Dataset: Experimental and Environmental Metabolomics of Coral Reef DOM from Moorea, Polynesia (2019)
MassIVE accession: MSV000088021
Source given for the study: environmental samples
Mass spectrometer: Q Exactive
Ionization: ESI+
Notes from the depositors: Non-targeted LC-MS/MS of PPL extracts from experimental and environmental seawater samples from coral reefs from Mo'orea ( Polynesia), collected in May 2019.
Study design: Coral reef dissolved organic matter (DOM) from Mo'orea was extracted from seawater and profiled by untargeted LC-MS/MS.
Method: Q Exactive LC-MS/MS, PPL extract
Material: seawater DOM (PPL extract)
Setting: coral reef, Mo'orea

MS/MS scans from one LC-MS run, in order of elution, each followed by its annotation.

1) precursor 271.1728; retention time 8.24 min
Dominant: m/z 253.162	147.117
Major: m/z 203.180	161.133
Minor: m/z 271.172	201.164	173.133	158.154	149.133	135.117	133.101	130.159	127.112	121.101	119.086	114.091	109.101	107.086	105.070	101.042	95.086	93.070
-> Composition C15H27O2S+; not identified further. (p = 0.91).
Peaks: 271.172 = C15H27O2S+ (precursor); 253.162 = C15H25OS+ loss of H2O; 203.180 = C15H23+ loss of H4O2S; 201.164 = C15H21+ loss of H6O2S; 173.133 = C13H17+ loss of C2H10O2S; 161.133 = C12H17+; 149.133 = C11H17+; 147.117 = C11H15+; 135.117 = C10H15+; 133.101 = C10H13+; 127.112 = C8H15O+; 119.086 = C9H11+; 109.101 = C8H13+; 107.086 = C8H11+; 105.070 = C8H9+; 101.042 = C5H9S+; 95.086 = C7H11+; 93.070 = C7H9+

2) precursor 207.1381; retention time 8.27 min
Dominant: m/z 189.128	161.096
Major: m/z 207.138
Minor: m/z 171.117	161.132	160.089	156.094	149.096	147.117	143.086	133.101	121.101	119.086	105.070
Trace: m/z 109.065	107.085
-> Composition C13H19O2+; not identified further. (p = 1.00).
Peaks: 207.138 = C13H19O2+ (precursor); 189.128 = C13H17O+ loss of H2O; 171.117 = C13H15+ loss of 2 H2O; 161.132 = C12H17+ loss of CH2O2; 161.096 = C11H13O+ loss of C2H6O; 149.096 = C10H13O+ loss of C3H6O; 147.117 = C11H15+ loss of C2H4O2; 143.086 = C11H11+ loss of C2H8O2; 133.101 = C10H13+ loss of C3H6O2; 119.086 = C9H11+ loss of C4H8O2; 109.065 = C7H9O+ loss of C6H10O; 107.085 = C8H11+; 105.070 = C8H9+

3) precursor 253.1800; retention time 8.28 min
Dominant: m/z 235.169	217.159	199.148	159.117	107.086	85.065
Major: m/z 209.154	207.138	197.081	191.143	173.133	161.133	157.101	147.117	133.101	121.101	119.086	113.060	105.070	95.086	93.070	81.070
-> Composition C15H25O3+; not identified further. (p = 1.00).
Peaks: 235.169 = C15H23O2+ loss of H2O; 217.159 = C15H21O+ loss of 2 H2O; 209.154 = C13H21O2+ loss of C2H4O; 207.138 = C13H19O2+ loss of C2H6O; 199.148 = C15H19+ loss of 3 H2O; 191.143 = C13H19O+ loss of C2H6O2; 173.133 = C13H17+ loss of C2H8O3; 161.133 = C12H17+ loss of C3H8O3; 159.117 = C12H15+ loss of C3H10O3; 157.101 = C12H13+ loss of C3H12O3; 147.117 = C11H15+; 133.101 = C10H13+; 119.086 = C9H11+; 113.060 = C6H9O2+; 107.086 = C8H11+; 105.070 = C8H9+; 95.086 = C7H11+; 93.070 = C7H9+; 85.065 = C5H9O+; 81.070 = C6H9+

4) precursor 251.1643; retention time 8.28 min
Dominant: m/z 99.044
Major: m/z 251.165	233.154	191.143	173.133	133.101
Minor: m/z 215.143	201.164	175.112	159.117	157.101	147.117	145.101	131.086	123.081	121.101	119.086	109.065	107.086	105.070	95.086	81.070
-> Composition C15H23O3+; not identified further. (p = 1.00).
Peaks: 251.165 = C15H23O3+ (precursor); 233.154 = C15H21O2+ loss of H2O; 215.143 = C15H19O+ loss of 2 H2O; 191.143 = C13H19O+ loss of C2H4O2; 175.112 = C12H15O+ loss of C3H8O2; 173.133 = C13H17+ loss of C2H6O3; 159.117 = C12H15+ loss of C3H8O3; 157.101 = C12H13+ loss of C3H10O3; 147.117 = C11H15+; 145.101 = C11H13+; 133.101 = C10H13+; 131.086 = C10H11+; 119.086 = C9H11+; 109.065 = C7H9O+; 107.086 = C8H11+; 105.070 = C8H9+; 99.044 = C5H7O2+; 95.086 = C7H11+; 81.070 = C6H9+

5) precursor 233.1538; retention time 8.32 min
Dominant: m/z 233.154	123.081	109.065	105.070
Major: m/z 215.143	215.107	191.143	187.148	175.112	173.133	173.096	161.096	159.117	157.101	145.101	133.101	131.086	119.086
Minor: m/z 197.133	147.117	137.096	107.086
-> Composition C15H21O2+; not identified further. (p = 1.00).
Peaks: 233.154 = C15H21O2+ (precursor); 215.143 = C15H19O+ loss of H2O; 197.133 = C15H17+ loss of 2 H2O; 191.143 = C13H19O+ loss of C2H2O; 187.148 = C14H19+ loss of CH2O2; 175.112 = C12H15O+ loss of C3H6O; 173.133 = C13H17+ loss of C2H4O2; 173.096 = C12H13O+ loss of C3H8O; 161.096 = C11H13O+ loss of C4H8O; 159.117 = C12H15+ loss of C3H6O2; 157.101 = C12H13+ loss of C3H8O2; 147.117 = C11H15+ loss of C4H6O2; 145.101 = C11H13+ loss of C4H8O2; 137.096 = C9H13O+ loss of C6H8O; 133.101 = C10H13+; 131.086 = C10H11+; 119.086 = C9H11+; 109.065 = C7H9O+; 107.086 = C8H11+; 105.070 = C8H9+

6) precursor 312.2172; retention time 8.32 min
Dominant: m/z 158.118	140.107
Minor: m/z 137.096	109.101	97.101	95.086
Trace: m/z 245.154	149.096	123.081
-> Composition C17H30NO4+; not identified further. (p = 1.00).
Peaks: 245.154 = C16H21O2+ loss of CH9NO2; 158.118 = C8H16NO2+; 149.096 = C10H13O+; 140.107 = C8H14NO+; 137.096 = C9H13O+; 109.101 = C8H13+; 97.101 = C7H13+; 95.086 = C7H11+

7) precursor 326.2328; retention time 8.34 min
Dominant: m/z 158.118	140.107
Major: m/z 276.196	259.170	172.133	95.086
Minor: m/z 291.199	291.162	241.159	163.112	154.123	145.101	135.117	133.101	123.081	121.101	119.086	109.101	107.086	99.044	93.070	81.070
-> Composition C18H32NO4+; not identified further. (p = 1.00).
Peaks: 276.196 = C17H26NO2+ loss of CH6O2; 259.170 = C17H23O2+ loss of CH9NO2; 241.159 = C17H21O+ loss of CH11NO3; 172.133 = C9H18NO2+; 163.112 = C11H15O+; 158.118 = C8H16NO2+; 154.123 = C9H16NO+; 145.101 = C11H13+; 140.107 = C8H14NO+; 135.117 = C10H15+; 133.101 = C10H13+; 119.086 = C9H11+; 109.101 = C8H13+; 107.086 = C8H11+; 99.044 = C5H7O2+; 95.086 = C7H11+; 93.070 = C7H9+; 81.070 = C6H9+

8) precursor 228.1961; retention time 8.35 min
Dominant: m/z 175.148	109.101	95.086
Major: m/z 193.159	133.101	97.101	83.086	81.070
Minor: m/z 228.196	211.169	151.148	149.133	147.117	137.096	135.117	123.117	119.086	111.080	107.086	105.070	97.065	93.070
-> Composition C13H26NO2+; not identified further. Class: Fatty Acyls. (p = 1.00).
Peaks: 228.196 = C13H26NO2+ (precursor); 211.169 = C13H23O2+ loss of NH3; 193.159 = C13H21O+ loss of H2O + NH3; 175.148 = C13H19+ loss of 2 H2O + NH3; 151.148 = C11H19+ loss of C2H7NO2; 149.133 = C11H17+ loss of C2H9NO2; 147.117 = C11H15+ loss of C2H11NO2; 135.117 = C10H15+ loss of C3H11NO2; 133.101 = C10H13+ loss of C3H13NO2; 123.117 = C9H15+; 119.086 = C9H11+; 111.080 = C7H11O+; 109.101 = C8H13+; 107.086 = C8H11+; 105.070 = C8H9+; 97.101 = C7H13+; 97.065 = C6H9O+; 95.086 = C7H11+; 93.070 = C7H9+; 83.086 = C6H11+; 81.070 = C6H9+

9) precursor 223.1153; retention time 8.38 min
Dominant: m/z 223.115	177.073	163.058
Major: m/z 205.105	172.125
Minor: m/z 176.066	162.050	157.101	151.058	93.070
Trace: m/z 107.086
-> Composition C13H19OS+; not identified further. Class: Thiophenols. (p = 1.00).
Peaks: 223.115 = C13H19OS+ (precursor); 205.105 = C13H17S+ loss of H2O; 177.073 = C11H13S+ loss of C2H6O; 176.066 = C11H12S+•; 172.125 = C13H16+•; 163.058 = C10H11S+ loss of C3H8O; 157.101 = C12H13+ loss of CH6OS; 151.058 = C9H11S+ loss of C4H8O; 107.086 = C8H11+; 93.070 = C7H9+

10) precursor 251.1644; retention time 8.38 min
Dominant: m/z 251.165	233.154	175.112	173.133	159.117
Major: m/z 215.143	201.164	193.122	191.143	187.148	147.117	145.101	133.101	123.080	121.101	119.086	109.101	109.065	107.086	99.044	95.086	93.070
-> Ion C15H23O3+, likely [M+H]+ of C15H22O3; structure open. (p = 0.76).
Peaks: 251.165 = C15H23O3+ (precursor); 233.154 = C15H21O2+ loss of H2O; 215.143 = C15H19O+ loss of 2 H2O; 193.122 = C12H17O2+ loss of C3H6O; 191.143 = C13H19O+ loss of C2H4O2; 187.148 = C14H19+ loss of CH2O2 + H2O; 175.112 = C12H15O+ loss of C3H8O2; 173.133 = C13H17+ loss of C2H6O3; 159.117 = C12H15+ loss of C3H8O3; 147.117 = C11H15+; 145.101 = C11H13+; 133.101 = C10H13+; 119.086 = C9H11+; 109.101 = C8H13+; 109.065 = C7H9O+; 107.086 = C8H11+; 99.044 = C5H7O2+; 95.086 = C7H11+; 93.070 = C7H9+

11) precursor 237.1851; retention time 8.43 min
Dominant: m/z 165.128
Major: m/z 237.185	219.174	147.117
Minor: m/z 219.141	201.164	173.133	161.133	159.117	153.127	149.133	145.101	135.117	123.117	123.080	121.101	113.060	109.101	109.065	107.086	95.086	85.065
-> Composition C15H25O2+; not identified further. (p = 1.00).
Peaks: 237.185 = C15H25O2+ (precursor); 219.174 = C15H23O+ loss of H2O; 201.164 = C15H21+ loss of 2 H2O; 173.133 = C13H17+ loss of C2H8O2; 165.128 = C11H17O+ loss of C4H8O; 161.133 = C12H17+ loss of C3H8O2; 159.117 = C12H15+ loss of C3H10O2; 153.127 = C10H17O+ loss of C5H8O; 149.133 = C11H17+ loss of C4H8O2; 147.117 = C11H15+ loss of C4H10O2; 135.117 = C10H15+; 123.117 = C9H15+; 113.060 = C6H9O2+; 109.101 = C8H13+; 109.065 = C7H9O+; 107.086 = C8H11+; 95.086 = C7H11+; 85.065 = C5H9O+

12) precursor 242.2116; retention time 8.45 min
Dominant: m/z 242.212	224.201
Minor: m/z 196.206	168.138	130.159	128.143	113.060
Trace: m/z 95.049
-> Ion C14H28NO2+, likely [M+H]+ of C14H27NO2; structure open. (p = 0.99).
Peaks: 242.212 = C14H28NO2+ (precursor); 224.201 = C14H26NO+ loss of H2O; 196.206 = C13H26N+ loss of CH2O2; 168.138 = C10H18NO+ loss of C4H10O; 130.159 = C8H20N+; 128.143 = C8H18N+; 113.060 = C6H9O2+; 95.049 = C6H7O+

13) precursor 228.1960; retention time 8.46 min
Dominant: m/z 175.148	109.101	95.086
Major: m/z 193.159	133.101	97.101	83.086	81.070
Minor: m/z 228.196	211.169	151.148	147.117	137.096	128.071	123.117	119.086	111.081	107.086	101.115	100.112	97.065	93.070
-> Composition C13H26NO2+; not identified further. Class: Fatty Acyls. (p = 1.00).
Peaks: 228.196 = C13H26NO2+ (precursor); 211.169 = C13H23O2+ loss of NH3; 193.159 = C13H21O+ loss of H2O + NH3; 175.148 = C13H19+ loss of 2 H2O + NH3; 151.148 = C11H19+ loss of C2H7NO2; 147.117 = C11H15+ loss of C2H11NO2; 133.101 = C10H13+ loss of C3H13NO2; 128.071 = C6H10NO2+; 123.117 = C9H15+; 119.086 = C9H11+; 111.081 = C7H11O+; 109.101 = C8H13+; 107.086 = C8H11+; 100.112 = C6H14N+; 97.101 = C7H13+; 97.065 = C6H9O+; 95.086 = C7H11+; 93.070 = C7H9+; 83.086 = C6H11+; 81.070 = C6H9+

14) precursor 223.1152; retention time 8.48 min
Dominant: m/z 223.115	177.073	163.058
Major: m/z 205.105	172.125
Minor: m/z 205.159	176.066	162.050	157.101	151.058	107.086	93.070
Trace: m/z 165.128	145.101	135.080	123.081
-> Composition C13H19OS+; not identified further. (p = 0.97).
Peaks: 223.115 = C13H19OS+ (precursor); 205.105 = C13H17S+ loss of H2O; 177.073 = C11H13S+ loss of C2H6O; 176.066 = C11H12S+•; 172.125 = C13H16+•; 165.128 = C11H17O+ loss of C2H2S; 163.058 = C10H11S+ loss of C3H8O; 157.101 = C12H13+ loss of CH6OS; 151.058 = C9H11S+ loss of C4H8O; 145.101 = C11H13+ loss of C2H6OS; 135.080 = C9H11O+ loss of C4H8S; 107.086 = C8H11+; 93.070 = C7H9+

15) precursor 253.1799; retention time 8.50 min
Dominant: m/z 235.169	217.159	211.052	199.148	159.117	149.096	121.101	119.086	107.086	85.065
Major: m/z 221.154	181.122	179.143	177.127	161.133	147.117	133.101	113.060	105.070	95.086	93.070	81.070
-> Ion C15H25O3+, likely [M+H]+ of C15H24O3; structure open. (p = 0.79).
Peaks: 235.169 = C15H23O2+ loss of H2O; 221.154 = C14H21O2+ loss of CH4O; 217.159 = C15H21O+ loss of 2 H2O; 199.148 = C15H19+ loss of 3 H2O; 181.122 = C11H17O2+ loss of C4H8O; 179.143 = C12H19O+ loss of C3H6O2; 177.127 = C12H17O+ loss of C3H8O2; 161.133 = C12H17+ loss of C3H8O3; 159.117 = C12H15+ loss of C3H10O3; 149.096 = C10H13O+; 147.117 = C11H15+; 133.101 = C10H13+; 119.086 = C9H11+; 113.060 = C6H9O2+; 107.086 = C8H11+; 105.070 = C8H9+; 95.086 = C7H11+; 93.070 = C7H9+; 85.065 = C5H9O+; 81.070 = C6H9+

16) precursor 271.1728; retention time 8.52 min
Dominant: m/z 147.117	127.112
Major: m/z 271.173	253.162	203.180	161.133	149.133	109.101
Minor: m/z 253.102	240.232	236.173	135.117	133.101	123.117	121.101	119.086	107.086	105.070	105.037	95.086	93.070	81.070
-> Composition C15H27O2S+; not identified further. (p = 0.91).
Peaks: 271.173 = C15H27O2S+ (precursor); 253.162 = C15H25OS+ loss of H2O; 203.180 = C15H23+ loss of H4O2S; 161.133 = C12H17+; 149.133 = C11H17+; 147.117 = C11H15+; 135.117 = C10H15+; 133.101 = C10H13+; 127.112 = C8H15O+; 123.117 = C9H15+; 119.086 = C9H11+; 109.101 = C8H13+; 107.086 = C8H11+; 105.070 = C8H9+; 105.037 = C4H9OS+; 95.086 = C7H11+; 93.070 = C7H9+; 81.070 = C6H9+

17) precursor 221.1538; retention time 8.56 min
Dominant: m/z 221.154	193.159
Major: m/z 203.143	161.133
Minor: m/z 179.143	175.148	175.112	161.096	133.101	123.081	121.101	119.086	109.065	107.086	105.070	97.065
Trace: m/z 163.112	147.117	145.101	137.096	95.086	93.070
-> Composition C14H21O2+; not identified further. (p = 1.00).
Peaks: 221.154 = C14H21O2+ (precursor); 203.143 = C14H19O+ loss of H2O; 193.159 = C13H21O+ loss of CO; 179.143 = C12H19O+ loss of C2H2O; 175.148 = C13H19+ loss of CH2O2; 175.112 = C12H15O+ loss of C2H6O; 163.112 = C11H15O+ loss of C3H6O; 161.133 = C12H17+ loss of C2H4O2; 161.096 = C11H13O+ loss of C3H8O; 147.117 = C11H15+ loss of C3H6O2; 145.101 = C11H13+ loss of C3H8O2; 137.096 = C9H13O+ loss of C5H8O; 133.101 = C10H13+ loss of C4H8O2; 119.086 = C9H11+; 109.065 = C7H9O+; 107.086 = C8H11+; 105.070 = C8H9+; 97.065 = C6H9O+; 95.086 = C7H11+; 93.070 = C7H9+

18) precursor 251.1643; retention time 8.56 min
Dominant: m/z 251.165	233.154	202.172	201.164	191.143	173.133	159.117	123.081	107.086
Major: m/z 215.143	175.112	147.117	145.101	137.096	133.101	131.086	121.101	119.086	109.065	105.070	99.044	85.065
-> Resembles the [M+H-H2O]+ spectrum of 5-hydroxyculmorin (CC1(C)C(O)CCC2(C)C3C(O)CC2(C)C(O)C31, m/z 237.1849); the precursor differs by +O -H2. That gives C15H23O3+. Most simply CH2 oxidized to a carbonyl, position undetermined. The scaffold is a hypothesis.
Peaks: 251.165 = C15H23O3+ (precursor); 233.154 = C15H21O2+ loss of H2O; 215.143 = C15H19O+ loss of 2 H2O; 191.143 = C13H19O+ loss of C2H4O2; 175.112 = C12H15O+ loss of C3H8O2; 173.133 = C13H17+ loss of C2H6O3; 159.117 = C12H15+ loss of C3H8O3; 147.117 = C11H15+; 145.101 = C11H13+; 137.096 = C9H13O+; 133.101 = C10H13+; 131.086 = C10H11+; 119.086 = C9H11+; 109.065 = C7H9O+; 107.086 = C8H11+; 105.070 = C8H9+; 99.044 = C5H7O2+; 85.065 = C5H9O+

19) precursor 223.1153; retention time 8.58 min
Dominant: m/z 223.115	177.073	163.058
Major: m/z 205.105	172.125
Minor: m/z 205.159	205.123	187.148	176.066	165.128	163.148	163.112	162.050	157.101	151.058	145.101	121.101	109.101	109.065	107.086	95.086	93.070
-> Composition C13H19OS+; not identified further. (p = 0.97).
Peaks: 223.115 = C13H19OS+ (precursor); 205.105 = C13H17S+ loss of H2O; 177.073 = C11H13S+ loss of C2H6O; 176.066 = C11H12S+•; 172.125 = C13H16+•; 165.128 = C11H17O+ loss of C2H2S; 163.148 = C12H19+ loss of COS; 163.112 = C11H15O+ loss of C2H4S; 163.058 = C10H11S+ loss of C3H8O; 157.101 = C12H13+ loss of CH6OS; 151.058 = C9H11S+ loss of C4H8O; 145.101 = C11H13+ loss of C2H6OS; 109.101 = C8H13+; 109.065 = C7H9O+; 107.086 = C8H11+; 95.086 = C7H11+; 93.070 = C7H9+

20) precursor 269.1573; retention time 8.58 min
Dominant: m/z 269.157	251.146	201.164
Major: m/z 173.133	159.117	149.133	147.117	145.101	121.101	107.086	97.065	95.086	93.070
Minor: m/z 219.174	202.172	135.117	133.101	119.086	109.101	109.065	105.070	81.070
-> Best ion formula, uncertain: C15H25O2S+. (p = 0.88).
Peaks: 269.157 = C15H25O2S+ (precursor); 251.146 = C15H23OS+ loss of H2O; 219.174 = C15H23O+ loss of H2OS; 202.172 = C15H22+•; 201.164 = C15H21+ loss of H4O2S; 173.133 = C13H17+ loss of C2H8O2S; 159.117 = C12H15+; 149.133 = C11H17+; 147.117 = C11H15+; 145.101 = C11H13+; 135.117 = C10H15+; 133.101 = C10H13+; 119.086 = C9H11+; 109.101 = C8H13+; 109.065 = C7H9O+; 107.086 = C8H11+; 105.070 = C8H9+; 97.065 = C6H9O+; 95.086 = C7H11+; 93.070 = C7H9+; 81.070 = C6H9+

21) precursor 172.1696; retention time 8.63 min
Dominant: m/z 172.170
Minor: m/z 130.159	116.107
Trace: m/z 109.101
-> Ion C10H22NO+, likely [M+H]+ of C10H21NO; structure open. Class: Carboxylic acids and derivatives. (p = 0.98).
Peaks: 172.170 = C10H22NO+ (precursor); 130.159 = C8H20N+ loss of C2H2O; 116.107 = C6H14NO+ loss of C4H8; 109.101 = C8H13+ loss of C2H9NO
Chance of each structure for C10H21NO [M+H]+: N,N-Dibutylacetamide, CCCCN(CCCC)C(C)=O: 17%; none of these: 83%

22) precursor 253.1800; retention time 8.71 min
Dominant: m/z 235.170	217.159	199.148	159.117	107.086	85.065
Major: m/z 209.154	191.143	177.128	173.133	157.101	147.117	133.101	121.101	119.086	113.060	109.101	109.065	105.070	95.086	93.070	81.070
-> Ion C15H25O3+, likely [M+H]+ of C15H24O3; structure open. (p = 0.83).
Peaks: 235.170 = C15H23O2+ loss of H2O; 217.159 = C15H21O+ loss of 2 H2O; 209.154 = C13H21O2+ loss of C2H4O; 199.148 = C15H19+ loss of 3 H2O; 191.143 = C13H19O+ loss of C2H6O2; 177.128 = C12H17O+ loss of C3H8O2; 173.133 = C13H17+ loss of C2H8O3; 159.117 = C12H15+ loss of C3H10O3; 157.101 = C12H13+ loss of C3H12O3; 147.117 = C11H15+; 133.101 = C10H13+; 119.086 = C9H11+; 113.060 = C6H9O2+; 109.101 = C8H13+; 109.065 = C7H9O+; 107.086 = C8H11+; 105.070 = C8H9+; 95.086 = C7H11+; 93.070 = C7H9+; 85.065 = C5H9O+; 81.070 = C6H9+

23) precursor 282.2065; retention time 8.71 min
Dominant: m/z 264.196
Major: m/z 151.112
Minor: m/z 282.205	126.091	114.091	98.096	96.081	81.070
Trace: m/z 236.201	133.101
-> Composition C16H28NO3+; not identified further. (p = 1.00).
Peaks: 282.205 = C16H28NO3+ (precursor); 264.196 = C16H26NO2+ loss of H2O; 236.201 = C15H26NO+ loss of CH2O2; 151.112 = C10H15O+; 133.101 = C10H13+; 126.091 = C7H12NO+; 114.091 = C6H12NO+; 98.096 = C6H12N+; 96.081 = C6H10N+; 81.070 = C6H9+

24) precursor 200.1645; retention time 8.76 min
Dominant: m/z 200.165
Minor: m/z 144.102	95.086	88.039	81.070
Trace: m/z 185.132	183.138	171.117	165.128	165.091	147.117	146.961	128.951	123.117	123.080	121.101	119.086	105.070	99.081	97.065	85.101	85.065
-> Composition C11H22NO2+; not identified further. (p = 0.98).
Peaks: 200.165 = C11H22NO2+ (precursor); 183.138 = C11H19O2+ loss of NH3; 165.128 = C11H17O+ loss of H2O + NH3; 147.117 = C11H15+ loss of 2 H2O + NH3; 144.102 = C7H14NO2+ loss of C4H8; 123.117 = C9H15+ loss of C2H7NO2; 119.086 = C9H11+ loss of C2H11NO2; 105.070 = C8H9+ loss of C3H13NO2; 99.081 = C6H11O+; 97.065 = C6H9O+; 95.086 = C7H11+; 88.039 = C3H6NO2+; 85.101 = C6H13+; 85.065 = C5H9O+; 81.070 = C6H9+

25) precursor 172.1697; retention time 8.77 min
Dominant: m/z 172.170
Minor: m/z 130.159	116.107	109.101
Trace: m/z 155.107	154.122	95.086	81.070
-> Ion C10H22NO+, likely [M+H]+ of C10H21NO; structure open. (p = 0.97).
Peaks: 172.170 = C10H22NO+ (precursor); 130.159 = C8H20N+ loss of C2H2O; 116.107 = C6H14NO+ loss of C4H8; 109.101 = C8H13+ loss of C2H9NO; 95.086 = C7H11+ loss of C3H11NO; 81.070 = C6H9+ loss of C4H13NO
Chance of each structure for C10H21NO [M+H]+: N,N-Dibutylacetamide, CCCCN(CCCC)C(C)=O: 14%; none of these: 86%
